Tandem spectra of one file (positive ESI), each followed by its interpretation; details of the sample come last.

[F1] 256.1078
w below 5% at m/z 128.0706.
m 5-20% at m/z 86.0970.
s above 20% of base peak at m/z 210.1024 [C13H12N3+ loss of CH2O2], 238.0973 [C14H12N3O+ loss of H2O], 256.1079 [C14H14N3O2+ precursor].
Assignment: The ion is C14H14N3O2+. Observed at 225 s.

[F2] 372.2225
w below 5% at m/z 112.0761, 147.0653 [C6H11O4+], 177.1120 [C8H17O4+ loss of C7H17NO5].
m 5-20% at m/z 86.0970, 87.0445 [C4H7O2+], 161.0809 [C7H13O4+], 272.1389, 309.1449, 355.1977 [C15H31O9+ loss of NH3].
s above 20% of base peak at m/z 89.0602 [C4H9O2+], 103.0394 [C4H7O3+], 103.0758 [C5H11O2+], 117.0549 [C5H9O3+], 133.0860 [C6H13O3+], 147.1015 [C7H15O3+].
Assignment: The ion is C15H34NO9+. Class: Carboxylic acids and derivatives. Observed at 243 s.

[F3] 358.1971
m 5-20% at m/z 133.0860 [C6H13O3+], 147.1015 [C7H15O3+], 153.1022 [C8H13N2O+], 181.0971 [C9H13N2O2+ loss of C7H15NO4], 209.0920 [C10H13N2O3+ loss of C6H15NO3], 215.1391 [C10H19N2O3+ loss of C6H9NO3], 233.1495 [C10H21N2O4+ loss of C6H7NO2], 294.1811 [C15H24N3O3+ loss of CH2O2 + H2O], 340.1869 [C16H26N3O5+ loss of H2O], 341.2168.
s above 20% of base peak at m/z 86.0970 [C5H12N+], 89.0602 [C4H9O2+], 98.0604 [C5H8NO+], 103.0757 [C5H11O2+], 132.1019 [C6H14NO2+], 154.0862 [C8H12NO2+], 199.1077 [C9H15N2O3+ loss of C7H13NO3], 227.1025 [C10H15N2O4+ loss of C6H13NO2].
Assignment: The ion is C16H28N3O6+. Observed at 237 s.

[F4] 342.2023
w below 5% at m/z 132.1020 [C6H14NO2+], 296.9688.
m 5-20% at m/z 82.0657 [C5H8N+], 86.0969 [C5H12N+], 128.0707 [C6H10NO2+], 137.0709 [C7H9N2O+], 139.0865 [C7H11N2O+], 166.0863 [C9H12NO2+ loss of C7H16N2O3], 229.1545 [C11H21N2O3+ loss of C5H7NO2], 324.1916 [C16H26N3O4+ loss of H2O], 342.2018 [C16H28N3O5+ precursor].
s above 20% of base peak at m/z 165.1022 [C9H13N2O+ loss of C7H15NO4], 167.0815 [C8H11N2O2+ loss of C8H17NO3], 183.1128 [C9H15N2O2+ loss of C7H13NO3], 193.0971 [C10H13N2O2+ loss of C6H15NO3], 211.1077 [C10H15N2O3+ loss of C6H13NO2].
Assignment: The ion is C16H28N3O5+. Observed at 246 s.

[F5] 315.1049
w below 5% at m/z 86.0970, 120.0808, 123.0806, 127.0367 [C4H8NaO3+ loss of C8H12O5], 143.0315 [C4H8NaO4+ loss of C8H12O4], 163.1113 [C11H15O+ loss of CH5NaO7], 195.0628, 239.0883, 246.1816, 247.1842, 283.0256.
m 5-20% at m/z 297.9893.
s above 20% of base peak at m/z 211.0576 [C8H12NaO5+ loss of C4H8O3], 213.0733 [C8H14NaO5+ loss of C4H6O3], 315.1047 [C12H20NaO8+ precursor].
Assignment: The ion is C12H20NaO8+. Observed at 246 s.

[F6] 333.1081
w below 5% at m/z 180.0652 [C9H10NO3+ loss of C7H7NO3], 226.0709 [C10H12NO5+ loss of C6H5NO], 270.0755.
m 5-20% at m/z 98.0605 [C5H8NO+], 190.0498 [C10H8NO3+ loss of C6H9NO3], 228.0655 [C13H10NO3+ loss of C3H7NO3], 287.1020, 298.0710 [C16H12NO5+ loss of H2O + NH3], 315.0971 [C16H15N2O5+ loss of H2O].
s above 20% of base peak at m/z 126.0551 [C6H8NO2+], 162.0549 [C9H8NO2+ loss of C7H9NO4], 208.0604 [C10H10NO4+ loss of C6H7NO2].
Assignment: Ion C16H17N2O6+, likely [M+H]+ of C16H16N2O6; structure open. Observed at 234 s.

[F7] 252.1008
w below 5% at m/z 98.0718, 153.0213 [C7H6ClN2+ loss of C4H9N3], 168.0574 [C9H11ClN+ loss of C2H4N4], 178.0168 [C8H5ClN3+ loss of C3H10N2], 234.1118, 235.0744 [C11H12ClN4+ loss of NH3].
m 5-20% at m/z 100.0874 [C4H10N3+ loss of C7H5ClN2], 170.0479 [C7H9ClN3+ loss of C4H6N2], 184.1081, 193.0527 [C10H10ClN2+ loss of CH5N3].
s above 20% of base peak at m/z 195.0432 [C8H8ClN4+ loss of C3H7N], 252.1013 [C11H15ClN5+ precursor].
Assignment: [M+H]+ of C11H14ClN5. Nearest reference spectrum Cycloguanil, CC1(C)N=C(N)N=C(N)N1c1ccc(Cl)cc1; the fit is partial, so an isomer is as likely. Belongs to Triazines. Observed at 255 s.

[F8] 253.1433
w below 5% at m/z 111.0807, 119.0857, 123.0804, 125.0962 [C8H13O+ loss of C6H8O3], 165.0911 [C10H13O2+ loss of C4H8O2], 179.1066, 180.1146, 189.1272, 193.1221 [C12H17O2+ loss of C2H4O2], 235.0945.
m 5-20% at m/z 207.1379 [C13H19O2+ loss of CH2O2].
s above 20% of base peak at m/z 235.1328 [C14H19O3+ loss of H2O], 253.1431 [C14H21O4+ precursor].
Assignment: Ion C14H21O4+, likely [M+H]+ of C14H20O4; structure open. Observed at 230 s.

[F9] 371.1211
m 5-20% at m/z 83.0497 [C5H7O+], 95.0499 [C6H7O+], 101.0603 [C5H9O2+], 109.0654 [C7H9O+], 111.0446 [C6H7O2+], 116.0709 [C5H10NO2+], 121.0845, 197.1295 [C10H17N2O2+ loss of C7H3NaO4], 224.1405, 295.8572, 353.0497.
s above 20% of base peak at m/z 84.0814 [C5H10N+], 86.0970 [C5H12N+], 120.0810 [C8H10N+], 256.1657, 327.1313 [C16H20N2NaO4+ loss of CO2], 353.1556, 371.1218 [C17H20N2NaO6+ precursor].
Assignment: The ion is C17H20N2NaO6+. This ion alone may not settle the call. Observed at 243 s.

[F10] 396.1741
w below 5% at m/z 136.0369 [C5H7NNaO2+], 219.0743 [C9H12N2NaO3+ loss of C7H15NO4], 221.0531, 239.0638, 350.1688 [C15H25N3NaO5+ loss of CH2O2], 378.1628.
m 5-20% at m/z 182.0423 [C6H9NNaO4+], 237.0845 [C9H14N2NaO4+ loss of C7H13NO3], 265.0792 [C10H14N2NaO5+ loss of C6H13NO2].
s above 20% of base peak at m/z 283.0899 [C10H16N2NaO6+ loss of C6H11NO], 396.1746 [C16H27N3NaO7+ precursor].
Assignment: Ion C16H27N3NaO7+, likely [M+Na]+ of C16H27N3O7; structure open. Class: Carboxylic acids and derivatives. Observed at 228 s.

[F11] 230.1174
w below 5% at m/z 146.0601 [C9H8NO+ loss of C5H8O], 158.0597, 173.0834.
m 5-20% at m/z 188.1068 [C12H14NO+ loss of C2H2O], 212.1071 [C14H14NO+ loss of H2O].
s above 20% of base peak at m/z 159.0678 [C10H9NO+•], 160.0756 [C10H10NO+ loss of C4H6O], 202.1225 [C13H16NO+ loss of CO], 230.1170 [C14H16NO2+ precursor].
Assignment: The ion is C14H16NO2+. Observed at 238 s.

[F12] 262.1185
w below 5% at m/z 83.0497, 101.0602 [C5H9O2+ loss of C8H7N3O], 144.0554, 145.0398, 199.0864.
m 5-20% at m/z 146.0711 [C8H8N3+ loss of C5H8O3], 174.0662 [C9H8N3O+ loss of C4H8O2].
s above 20% of base peak at m/z 162.0661 [C8H8N3O+ loss of C5H8O2], 216.1132 [C12H14N3O+ loss of CH2O2], 244.1080 [C13H14N3O2+ loss of H2O], 262.1178 [C13H16N3O3+ precursor].
Assignment: Ion formula probably C13H16N3O3+. Observed at 229 s.

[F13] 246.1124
w below 5% at m/z 98.0602 [C5H8NO+ loss of C9H8O2], 118.0652 [C8H8N+ loss of C6H8O3], 165.0906 [C10H13O2+ loss of C4H3NO], 174.0908 [C11H12NO+ loss of C3H4O2], 176.0704 [C10H10NO2+ loss of C4H6O], 181.1219, 190.1224 [C12H16NO+ loss of C2O2], 211.0965, 227.9653, 228.1014.
m 5-20% at m/z 146.0600 [C9H8NO+ loss of C5H8O2], 148.0755 [C9H10NO+ loss of C5H6O2], 169.0859 [C9H13O3+ loss of C5H3N], 174.1277 [C12H16N+ loss of C2O3], 175.0627 [C10H9NO2+•], 218.1172 [C13H16NO2+ loss of CO], 229.1072.
s above 20% of base peak at m/z 246.1118 [C14H16NO3+ precursor].
Assignment: The ion is C14H16NO3+. Observed at 236 s.

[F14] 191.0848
m 5-20% at m/z 78.0379 [C2H8NS+ loss of C5H7NO2], 91.0547 [C7H7+ loss of H8N2O2S], 102.0375 [C4H8NS+ loss of C3H7NO2], 114.0377 [C5H8NS+ loss of C2H7NO2], 120.0812, 131.0638 [C5H11N2S+ loss of C2H4O2], 131.0853, 132.0479 [C5H10NOS+ loss of C2H5NO], 145.1011, 149.0945, 173.0941, 173.1093, 174.0581 [C7H12NO2S+ loss of NH3].
s above 20% of base peak at m/z 103.0216 [C4H7OS+ loss of C3H8N2O], 114.0552 [C5H8NO2+ loss of C2H7NS], 120.0480 [C4H10NOS+ loss of C3H5NO], 149.0743 [C5H13N2OS+ loss of C2H2O], 191.0843 [C7H15N2O2S+ precursor].
Assignment: Ion C7H15N2O2S+, likely [M+H]+ of C7H14N2O2S; structure open. Class: Carboxylic acids and derivatives. Observed at 224 s.
Ranked candidates for C7H14N2O2S [M+H]+: S-[2-(3-aminopropanoylamino)ethyl] ethanethioate, CC(=O)SCCNC(=O)CCN: 0.38; CC(=O)NCCC(=O)SCCN (in silico): 0.04; other: 0.58

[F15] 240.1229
m 5-20% at m/z 186.0913 [C12H12NO+ loss of 3 H2O], 222.1122 [C12H16NO3+ loss of H2O], 240.1240 [C12H18NO4+ precursor].
s above 20% of base peak at m/z 150.0549 [C8H8NO2+ loss of C4H10O2], 204.1019 [C12H14NO2+ loss of 2 H2O].
Assignment: Ion C12H18NO4+, likely [M+H]+ of C12H17NO4; structure open. Observed at 242 s.

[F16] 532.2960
m 5-20% at m/z 84.0812, 86.0969, 87.0446 [C4H7O2+], 89.0602 [C4H9O2+], 99.0443 [C5H7O2+], 101.0601 [C5H9O2+], 103.0758 [C5H11O2+], 116.0709, 129.1022, 133.0859 [C6H13O3+], 146.0598, 147.0653 [C6H11O4+], 191.0920 [C8H15O5+], 235.1175 [C10H19O6+], 474.2002, 532.2884.
s above 20% of base peak at m/z 103.0394 [C4H7O3+], 290.1120.
Assignment: Ion C22H46NO13+, likely [M+NH4]+ of C22H42O13; structure open. Class: Carboxylic acids and derivatives. Observed at 255 s.
Ranked candidates for C22H42O13 [M+NH4]+: COC(=O)CCOCCOCCOCCOCCOCCOCCOCCOCCOCC(=O)O: 0.20; O=CCOCCOCCOCCOCCOCCOCCOCCOCCOCCOCC(=O)O: 0.18; COC(=O)COCCOCCOCCOCCOCCOCCOCCOCCOCC(=O)OC: 0.06; CC(=O)OCCOCCOCCOCCOCCOCCOCCOCCOCCOCC(=O)O: 0.06; other: 0.50

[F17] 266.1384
w below 5% at m/z 176.0703 [C10H10NO2+ loss of C4H10O2].
m 5-20% at m/z 188.1068 [C12H14NO+ loss of C2H6O3], 212.1068 [C14H14NO+ loss of 3 H2O].
s above 20% of base peak at m/z 159.0677 [C10H9NO+•], 160.0755 [C10H10NO+ loss of C4H10O3], 202.1224 [C13H16NO+ loss of CH2O2 + H2O], 230.1173 [C14H16NO2+ loss of 2 H2O], 248.1278 [C14H18NO3+ loss of H2O].
Assignment: The ion is C14H20NO4+. Observed at 238 s.

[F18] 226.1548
w below 5% at m/z 116.0708 [C5H10NO2+ loss of C6H10N2].
m 5-20% at m/z 98.0604 [C5H8NO+ loss of C6H12N2O], 140.0818 [C6H10N3O+ loss of C5H10O].
s above 20% of base peak at m/z 99.0444 [C5H7O2+ loss of C6H13N3], 158.0923 [C6H12N3O2+ loss of C5H8], 226.1551 [C11H20N3O2+ precursor].
Assignment: The ion is C11H20N3O2+. Observed at 241 s.

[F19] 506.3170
w below 5% at m/z 115.0865, 215.1283 [C11H19O4+], 239.1464, 488.1889.
m 5-20% at m/z 84.0450, 84.0814, 86.0971, 101.0600 [C5H9O2+], 120.0810, 129.1025, 145.0860 [C7H13O3+], 189.1123 [C9H17O4+], 489.1383, 489.2863.
s above 20% of base peak at m/z 87.0444 [C4H7O2+], 89.0603 [C4H9O2+], 133.0861 [C6H13O3+], 177.1126 [C8H17O4+].
Assignment: Ion C21H48NO12+, likely [M+NH4]+ of C21H44O12; structure open. Observed at 230 s.
Ranked candidates for C21H44O12 [M+NH4]+: OCCOCCOCCOCCOCCOCC(O)COCCOCCOCCOCCO (in silico): 0.06; OCCOCCOCCOCCOCCOCCOCC(O)COCCOCCOCCO (in silico): 0.06; other: 0.88

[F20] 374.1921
m 5-20% at m/z 84.0449 [C4H6NO+], 86.0606 [C4H8NO+], 141.1022 [C7H13N2O+], 197.1283 [C10H17N2O2+ loss of C6H11NO5], 225.0867 [C10H13N2O4+ loss of C6H15NO3], 243.1340 [C11H19N2O4+ loss of C5H9NO3], 264.1703, 328.1870 [C15H26N3O5+ loss of CH2O2].
s above 20% of base peak at m/z 86.0969 [C5H12N+], 132.1019 [C6H14NO2+], 151.0865 [C8H11N2O+], 169.0971 [C8H13N2O2+], 179.0814 [C9H11N2O2+ loss of C7H17NO5], 197.0920 [C9H13N2O3+ loss of C7H15NO4], 215.1026 [C9H15N2O4+ loss of C7H13NO3], 243.0973 [C10H15N2O5+ loss of C6H13NO2], 310.1758 [C15H24N3O4+ loss of CH2O2 + H2O], 356.1821 [C16H26N3O6+ loss of H2O].
Assignment: Ion C16H28N3O7+, likely [M+H]+ of C16H27N3O7; structure open. Class: Carboxylic acids and derivatives. Observed at 221 s.

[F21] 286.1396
w below 5% at m/z 112.1124, 115.0506 [C4H7N2O2+ loss of C8H13NO3], 141.1023, 197.0923, 233.1184.
m 5-20% at m/z 86.0971 [C5H12N+], 211.1083 [C10H15N2O3+ loss of C2H5NO2], 251.1278, 257.9947, 286.1415 [C12H20N3O5+ precursor].
s above 20% of base peak at m/z 155.1179 [C8H15N2O+ loss of C4H5NO4], 169.0971 [C8H13N2O2+ loss of C4H7NO3], 183.1129 [C9H15N2O2+ loss of C3H5NO3].
Assignment: Ion C12H20N3O5+, likely [M+H]+ of C12H19N3O5; structure open. Observed at 253 s.

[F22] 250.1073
w below 5% at m/z 119.0857, 178.0498, 219.1746, 232.1698.
m 5-20% at m/z 186.0912 [C12H12NO+ loss of CH2O2 + H2O], 218.1368.
s above 20% of base peak at m/z 150.0550 [C8H8NO2+ loss of C5H8O2], 160.0393 [C9H6NO2+ loss of C4H10O2], 204.1019 [C12H14NO2+ loss of CH2O2], 232.0967 [C13H14NO3+ loss of H2O], 250.1073 [C13H16NO4+ precursor].
Assignment: The ion is C13H16NO4+. Class: Carboxylic acids and derivatives. Observed at 251 s.

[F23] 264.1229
w below 5% at m/z 100.1123 [C6H14N+ loss of C8H4O4], 118.0653, 176.0705, 204.1595, 206.0811, 228.1707, 236.1272.
m 5-20% at m/z 148.0756 [C9H10NO+ loss of C5H8O3], 164.0704 [C9H10NO2+ loss of C5H8O2], 175.0627 [C10H9NO2+•], 190.1222 [C12H16NO+ loss of C2H2O3], 220.1332 [C13H18NO2+ loss of CO2].
s above 20% of base peak at m/z 146.0600 [C9H8NO+ loss of C5H10O3], 218.1174 [C13H16NO2+ loss of CH2O2], 246.1123 [C14H16NO3+ loss of H2O], 264.1230 [C14H18NO4+ precursor].
Assignment: The ion is C14H18NO4+. Observed at 235 s.

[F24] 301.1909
w below 5% at m/z 257.0923.
m 5-20% at m/z 84.0814 [C5H10N+], 98.0968 [C6H12N+], 116.0709 [C5H10NO2+ loss of C13H15N], 188.0683, 201.0029, 203.0003, 208.1337 [C12H18NO2+ loss of C6H7N], 214.1103, 227.1185 [C14H15N2O+ loss of C4H10O], 242.1178 [C15H16NO2+ loss of C3H9N], 245.1736, 259.1436, 283.0287, 283.1461.
s above 20% of base peak at m/z 242.1418 [C15H18N2O+•], 258.1363 [C15H18N2O2+•], 301.1908 [C18H25N2O2+ precursor].
Assignment: Ion C18H25N2O2+, likely [M+H]+ of C18H24N2O2; structure open. Observed at 250 s.

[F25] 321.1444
w below 5% at m/z 95.0496, 230.1193, 277.0954, 285.1240.
m 5-20% at m/z 112.0760 [C6H10NO+], 122.0602 [C7H8NO+ loss of C9H13NO4], 138.0550 [C7H8NO2+ loss of C9H13NO3], 138.0915 [C8H12NO+ loss of C8H9NO4], 140.0706 [C7H10NO2+ loss of C9H11NO3], 146.0600 [C9H8NO+ loss of C7H13NO4], 275.1399 [C15H19N2O3+ loss of CH2O2].
s above 20% of base peak at m/z 136.0758 [C8H10NO+ loss of C8H11NO4], 164.0706 [C9H10NO2+ loss of C7H11NO3], 166.0499 [C8H8NO3+ loss of C8H13NO2], 182.0812 [C9H12NO3+ loss of C7H9NO2], 258.1126 [C15H16NO3+ loss of CH5NO2], 286.1073 [C16H16NO4+ loss of H2O + NH3], 303.1339 [C16H19N2O4+ loss of H2O].
Assignment: Ion C16H21N2O5+, likely [M+H]+ of C16H20N2O5; structure open. Observed at 234 s.

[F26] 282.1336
m 5-20% at m/z 148.0756 [C9H10NO+ loss of C5H10O4], 175.0627, 236.1278 [C13H18NO3+ loss of CH2O2].
s above 20% of base peak at m/z 146.0600 [C9H8NO+ loss of C5H12O4], 164.0705 [C9H10NO2+ loss of C5H10O3], 218.1175 [C13H16NO2+ loss of CH2O2 + H2O], 246.1123 [C14H16NO3+ loss of 2 H2O], 264.1228 [C14H18NO4+ loss of H2O].
Assignment: Ion C14H20NO5+, likely [M+H]+ of C14H19NO5; structure open. Class: Carboxylic acids and derivatives. Observed at 235 s.

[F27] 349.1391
m 5-20% at m/z 212.1069 [C14H14NO+ loss of C3H7NO5], 240.1019 [C15H14NO2+ loss of C2H7NO4], 241.1096, 244.0965 [C14H14NO3+ loss of C3H7NO3], 257.1283 [C15H17N2O2+ loss of C2H4O4], 259.1441 [C15H19N2O2+ loss of C2H2O4], 261.1230, 268.0965 [C16H14NO3+ loss of CH7NO3], 269.1282 [C16H17N2O2+ loss of CH4O4], 270.1122 [C16H16NO3+ loss of CH5NO3], 285.1230 [C16H17N2O3+ loss of CH2O2 + H2O], 286.1070, 287.1387 [C16H19N2O3+ loss of CH2O3], 303.1335, 314.1019 [C17H16NO5+ loss of H2O + NH3].
s above 20% of base peak at m/z 242.1172 [C15H16NO2+ loss of C2H5NO4], 331.1284 [C17H19N2O5+ loss of H2O], 349.1384 [C17H21N2O6+ precursor].
Assignment: The ion is C17H21N2O6+. Observed at 241 s.

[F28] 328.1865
w below 5% at m/z 123.0918, 124.0759 [C7H10NO+], 197.1283 [C10H17N2O2+ loss of C5H9NO3].
m 5-20% at m/z 84.0450 [C4H6NO+], 86.0970 [C5H12N+], 132.1020 [C6H14NO2+ loss of C9H12N2O3], 141.1022 [C7H13N2O+ loss of C8H13NO4], 310.1759 [C15H24N3O4+ loss of H2O].
s above 20% of base peak at m/z 151.0866 [C8H11N2O+ loss of C7H15NO4], 169.0971 [C8H13N2O2+ loss of C7H13NO3], 179.0814 [C9H11N2O2+ loss of C6H15NO3], 197.0920 [C9H13N2O3+ loss of C6H13NO2].
Assignment: The ion is C15H26N3O5+. Class: Carboxylic acids and derivatives. Observed at 226 s.

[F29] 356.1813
m 5-20% at m/z 116.0707 [C5H10NO2+], 123.0919 [C7H11N2+], 132.1022 [C6H14NO2+], 169.0974 [C8H13N2O2+ loss of C8H13NO4], 181.0610 [C8H9N2O3+ loss of C8H17NO3], 196.0603 [C9H10NO4+ loss of C7H16N2O2], 239.1389 [C12H19N2O3+ loss of C4H7NO3], 264.1706 [C14H22N3O2+ loss of C2H4O4], 338.1693.
s above 20% of base peak at m/z 86.0606 [C4H8NO+], 86.0969 [C5H12N+], 151.0866 [C8H11N2O+], 179.0815 [C9H11N2O2+ loss of C7H15NO4], 197.0920 [C9H13N2O3+ loss of C7H13NO3], 197.1286 [C10H17N2O2+ loss of C6H9NO4], 225.0869 [C10H13N2O4+ loss of C6H13NO2], 243.1337 [C11H19N2O4+ loss of C5H7NO2], 310.1758 [C15H24N3O4+ loss of CH2O2].
Assignment: The ion is C16H26N3O6+. Observed at 221 s.

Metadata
Source given for the study: environmental samples
Mass spectrometer: Q Exactive
Study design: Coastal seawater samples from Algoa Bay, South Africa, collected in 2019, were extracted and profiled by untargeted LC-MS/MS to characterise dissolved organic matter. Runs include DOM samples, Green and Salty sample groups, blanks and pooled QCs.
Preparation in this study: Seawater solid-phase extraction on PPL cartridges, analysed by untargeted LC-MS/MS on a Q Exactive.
Material: coastal sea water DOM
Extract: PPL solid-phase extraction
Dataset: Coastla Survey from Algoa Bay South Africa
